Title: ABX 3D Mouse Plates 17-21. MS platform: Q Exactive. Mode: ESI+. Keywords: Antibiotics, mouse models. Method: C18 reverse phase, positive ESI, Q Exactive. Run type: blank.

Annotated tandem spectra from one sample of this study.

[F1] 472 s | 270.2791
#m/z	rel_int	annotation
57.070	24	C4H9+
58.064	2
71.086	27	C5H11+ (loss of C12H25NO)
158.154	38	C9H20NO+ (loss of C8H16)
184.050	2
208.856	3
270.279	100	C17H36NO+ (precursor)
Annotation?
Likely formula C17H35NO ([M+H]+, ion C17H36NO+). Confidence 0.97.
Structure candidates for C17H35NO [M+H]+, most likely first: N,N-bis(2-ethylhexyl)formamide, CCCCC(CC)CN(C=O)CC(CC)CCCC (28%) | N,N-dioctylformamide, CCCCCCCCN(C=O)CCCCCCCC (6%) | N-octylnonanamide, CCCCCCCCNC(=O)CCCCCCCC (4%) | none of these (62%)

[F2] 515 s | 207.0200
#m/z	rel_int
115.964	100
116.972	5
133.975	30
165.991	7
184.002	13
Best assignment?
Not annotated.

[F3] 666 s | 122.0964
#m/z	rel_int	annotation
50.050	1
82.052	1
107.073	11	C7H9N+•
122.096	100	C8H12N+ (precursor)
What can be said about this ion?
Likely formula C8H11N ([M+H]+, ion C8H12N+). Confidence 0.98.
Structure candidates for C8H11N [M+H]+, most likely first: N,N-Dimethylaniline, CN(C)c1ccccc1 (43%) | 2,4-Dimethylaniline, Cc1ccc(N)c(C)c1 (14%) | 3,4-Dimethylaniline, Cc1ccc(N)cc1C (11%) | 2,4,6-Trimethylpyridine, Cc1cc(C)nc(C)c1 (7%) | none of these (25%)

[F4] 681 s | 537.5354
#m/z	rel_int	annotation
69.045	4
110.943	4
235.271	4
250.731	4
281.295	27	C18H37N2+
282.279	100	C18H36NO+
283.283	6
299.305	21	C18H39N2O+
315.911	4
360.195	4
392.320	4
Annotation?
Likely formula C34H68N2O2 ([M+H]+, ion C34H69N2O2+). Class: Fatty Acyls. Confidence 0.98.
Structure candidates for C34H68N2O2 [M+H]+, most likely first: N-[2-(hexadecanoylamino)ethyl]hexadecanamide, CCCCCCCCCCCCCCCC(=O)NCCNC(=O)CCCCCCCCCCCCCCC (57%) | none of these (43%)

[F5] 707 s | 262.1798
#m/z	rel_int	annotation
57.070	9	C4H9+
58.066	29	C3H8N+
121.966	2
144.982	3
149.060	2	C9H9O2+ (loss of C7H15N)
161.096	1
162.993	1
179.107	1	C11H15O2+ (loss of C5H9N)
181.003	2
189.091	7	C12H13O2+ (loss of C4H11N)
206.118	2	C12H16NO2+ (loss of C4H8)
217.158	1	C15H21O+ (loss of CH3NO)
245.154	4	C16H21O2+ (loss of NH3)
262.180	100	C16H24NO2+ (precursor)
Annotation?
The ion is C16H24NO2+. Confidence 1.00.

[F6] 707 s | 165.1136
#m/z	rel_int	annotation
66.034	6	C4H4N+ (loss of C4H9N3)
83.060	69	C4H7N2+ (loss of C4H6N2)
107.060	34	C6H7N2+ (loss of C2H6N2)
115.964	18
116.972	6
123.092	6	C7H11N2+ (loss of CH2N2)
123.964	7
124.087	42	C6H10N3+ (loss of C2H3N)
125.082	22	C5H9N4+ (loss of C3H4)
142.967	30
147.092	5
148.087	88	C8H10N3+ (loss of NH3)
149.082	5	C7H9N4+ (loss of CH4)
165.114	100	C8H13N4+ (precursor)
Identity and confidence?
The ion is C8H13N4+. Confidence 1.00.

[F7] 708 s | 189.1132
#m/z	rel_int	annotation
63.899	1
107.060	8	C6H7N2+ (loss of C4H6N2)
108.056	1	C5H6N3+ (loss of C5H7N)
148.087	14	C8H10N3+ (loss of C2H3N)
149.071	2
149.082	2	C7H9N4+ (loss of C3H4)
153.898	1
156.970	1
159.979	1
172.087	9	C10H10N3+ (loss of NH3)
173.082	1	C9H9N4+ (loss of CH4)
173.107	1
176.165	1
189.114	100	C10H13N4+ (precursor)
Best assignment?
The ion is C10H13N4+. Confidence 1.00.
